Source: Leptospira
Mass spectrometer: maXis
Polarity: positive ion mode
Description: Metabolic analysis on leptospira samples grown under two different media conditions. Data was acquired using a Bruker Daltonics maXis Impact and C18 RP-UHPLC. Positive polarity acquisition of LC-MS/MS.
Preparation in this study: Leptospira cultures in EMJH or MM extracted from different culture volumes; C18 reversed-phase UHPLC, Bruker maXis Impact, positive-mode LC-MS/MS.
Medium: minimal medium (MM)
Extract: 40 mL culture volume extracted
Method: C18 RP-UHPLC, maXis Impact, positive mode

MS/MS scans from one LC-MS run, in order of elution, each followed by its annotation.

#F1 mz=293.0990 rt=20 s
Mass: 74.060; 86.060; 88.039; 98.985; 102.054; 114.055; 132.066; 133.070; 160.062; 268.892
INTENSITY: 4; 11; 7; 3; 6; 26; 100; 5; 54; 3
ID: C10H16N2O8, seen as [M+H]+; assigned to EDTA, O=C(O)CN(CCN(CC(=O)O)CC(=O)O)CC(=O)O. Likely class: Carboxylic acids and derivatives.
Peaks:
  m/z 160.062 C6H10NO4+ (piece *CCN(CC(=O)O)CC(=O)O)
  m/z 132.066 C5H10NO3+
  m/z 114.055 C5H8NO2+
  m/z 102.054 C4H8NO2+
  m/z 88.039 C3H6NO2+
  m/z 86.060 C4H8NO+
Possible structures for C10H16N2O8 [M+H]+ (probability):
  EDTA, O=C(O)CN(CCN(CC(=O)O)CC(=O)O)CC(=O)O, p=0.92
  none of these, p=0.08

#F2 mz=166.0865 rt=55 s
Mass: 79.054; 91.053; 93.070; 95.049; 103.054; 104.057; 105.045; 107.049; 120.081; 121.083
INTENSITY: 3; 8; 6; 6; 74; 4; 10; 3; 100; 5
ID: C9H11NO2, seen as [M+H]+; assigned to Phenylalanine, NC(Cc1ccccc1)C(=O)O. Likely class: Carboxylic acids and derivatives.
Peaks:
  m/z 120.081 C8H10N+ phenylalanine immonium
  m/z 103.054 C8H7+
  m/z 95.049 C6H7O+
  m/z 93.070 C7H9+ (piece *Cc1ccccc1)
  m/z 91.053 C7H7+ benzyl/tropylium
Possible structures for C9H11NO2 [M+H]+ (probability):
  Phenylalanine, NC(Cc1ccccc1)C(=O)O, p=0.94
  none of these, p=0.06

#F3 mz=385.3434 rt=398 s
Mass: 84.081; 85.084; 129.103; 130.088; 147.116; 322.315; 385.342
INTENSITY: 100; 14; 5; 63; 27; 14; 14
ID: C22H45N2O3+; most likely C22H44N2O3 as [M+H]+. No structure assigned.
Peaks:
  m/z 385.342 C22H45N2O3+ (precursor)
  m/z 147.116 C11H15+
  m/z 130.088 C6H12NO2+
  m/z 129.103 C6H13N2O+
  m/z 84.081 C5H10N+
Possible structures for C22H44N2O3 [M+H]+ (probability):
  2-amino-6-(hexadecanoylamino)hexanoic acid, CCCCCCCCCCCCCCCC(=O)NCCCCC(N)C(=O)O, p=0.18
  Lys-C16:0, CCCCCCCCCCCCCCCC(=O)NC(CCCCN)C(=O)O, p=0.12
  none of these, p=0.70

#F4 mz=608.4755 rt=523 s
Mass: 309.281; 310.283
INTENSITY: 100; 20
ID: C32H66NO9+; most likely C32H62O9 as [M+NH4]+. No structure assigned. Likely class: Fatty Acyls.
Possible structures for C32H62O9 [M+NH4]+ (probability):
  CCCCCCCCC=CCCCCCCCC(=O)OCCOCCOCCOCCOCCOCCOCCO (in silico), p=0.17
  none of these, p=0.83

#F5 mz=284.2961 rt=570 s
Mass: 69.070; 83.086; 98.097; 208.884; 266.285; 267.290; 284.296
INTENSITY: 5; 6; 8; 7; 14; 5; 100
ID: C18H38NO+; most likely C18H37NO as [M+H]+. No structure assigned.
Peaks:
  m/z 284.296 C18H38NO+ (precursor)
  m/z 266.285 C18H36N+
  m/z 98.097 C6H12N+
  m/z 83.086 C6H11+
  m/z 69.070 C5H9+
